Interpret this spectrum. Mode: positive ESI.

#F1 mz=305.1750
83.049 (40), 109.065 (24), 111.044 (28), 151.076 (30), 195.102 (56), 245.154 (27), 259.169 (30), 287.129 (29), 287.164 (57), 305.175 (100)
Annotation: Fragment formulas: 287.164 C18H23O3+, 259.169 C17H23O2+, 195.102 C11H15O3+, 151.076 C9H11O2+, 111.044 C6H7O2+, 83.049 C5H7O+. Composition C18H25O4+; not identified further. Eluted at 7.8 min.

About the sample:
Source given for the study: Ocean Environmental Samples
MS platform: Q Exactive
Method: Q Exactive
Dataset: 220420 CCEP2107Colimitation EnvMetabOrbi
